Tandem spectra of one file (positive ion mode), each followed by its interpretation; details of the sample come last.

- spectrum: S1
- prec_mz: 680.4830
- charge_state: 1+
- 147.114 (582)
- 251.042 (662)
- 252.041 (606)
- 327.078 (1754)
- 328.076 (630)
- 383.139 (5303) "C22H24O4P+"
- 384.144 (1738)
- 439.200 (9707) "C26H32O4P+"
- 440.203 (3516)
- 441.214 (630) "C26H34O4P+"
- 457.211 (598)
- 495.264 (9722) "C30H40O4P+ (C12H27N lost)"
- 496.268 (4817)
- 551.325 (10000) "C34H48O4P+ (C8H19N lost)"
- 552.326 (2646)
- 553.331 (1276)
- 607.384 (4697) "C38H56O4P+ (C4H11N lost)"
- 608.387 (3357) "C37H55NO4P+ (C5H12 lost)"
- 609.402 (1165) "C38H58O4P+ (C4H9N lost)"
- 663.443 (1140)
- 664.449 (1132) "C41H63NO4P+ (CH4 lost)"
- 678.458 (742)
//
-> Composition C42H67NO4P+; not identified further. Likely class: Organic phosphoric acids and derivatives. It comes off at 523 s.

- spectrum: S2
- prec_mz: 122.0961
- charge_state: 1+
- 97.080 (2067)
- 106.064 (10000) "C7H8N+ (CH4 lost)"
- 107.068 (5195)
- 107.933 (1173)
//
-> Likely formula C8H11N ([M+H]+, ion C8H12N+). It comes off at 505 s.
Possible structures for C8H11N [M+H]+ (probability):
  N,N-Dimethylaniline, CN(C)c1ccccc1: 0.49
  2,4,6-Trimethylpyridine, Cc1cc(C)nc(C)c1: 0.10
  2-methylhepta-1,4,6-trien-3-imine, C=CC=CC(=N)C(=C)C: 0.04
  other: 0.37

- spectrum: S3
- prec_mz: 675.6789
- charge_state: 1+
- 95.085 (1538) "C7H11+"
- 97.100 (1313) "C7H13+"
- 107.086 (1764) "C8H11+"
- 109.100 (1826) "C8H13+"
- 111.079 (1484) "C7H11O+"
- 111.114 (1282)
- 114.090 (2649) "C6H12NO+"
- 121.100 (2020) "C9H13+"
- 123.113 (1531)
- 125.094 (2043) "C8H13O+"
- 125.130 (1064) "C9H17+"
- 128.107 (1461) "C7H14NO+"
- 135.117 (1857) "C10H15+"
- 139.109 (1741)
- 149.132 (2883) "C11H17+"
- 177.161 (1655) "C8H21N2O2+"
- 184.166 (1499)
- 212.200 (1376) "C13H26NO+"
- 303.301 (2883)
- 321.315 (5410) "C22H41O+"
- 338.339 (10000) "C22H44NO+"
- 339.343 (2983)
//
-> Composition C44H87N2O2+; not identified further. It comes off at 501 s.

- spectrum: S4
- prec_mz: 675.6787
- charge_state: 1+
- 109.099 (1008) "C8H13+"
- 111.079 (1273) "C7H11O+"
- 111.115 (959) "C8H15+"
- 114.091 (720) "C6H12NO+"
- 123.116 (765) "C9H15+"
- 135.114 (1703) "C5H15N2O2+"
- 139.111 (878) "C9H15O+"
- 142.122 (948) "C8H16NO+"
- 149.130 (1436) "C6H17N2O2+"
- 156.137 (1230) "C9H18NO+"
- 163.146 (1163) "C12H19+"
- 165.164 (748) "C12H21+"
- 184.170 (934) "C11H22NO+"
- 191.179 (913) "C14H23+"
- 198.185 (1125) "C12H24NO+"
- 212.197 (892)
- 226.218 (1725) "C14H28NO+"
- 303.302 (3232)
- 321.312 (4209) "C22H41O+"
- 322.318 (1132)
- 338.340 (10000) "C22H44NO+"
- 339.342 (3931)
//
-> Composition C44H87N2O2+; not identified further. It comes off at 498 s.

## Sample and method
Acquired on: maXis
This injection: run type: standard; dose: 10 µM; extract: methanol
Study: NIH Pharmacologically Active Library
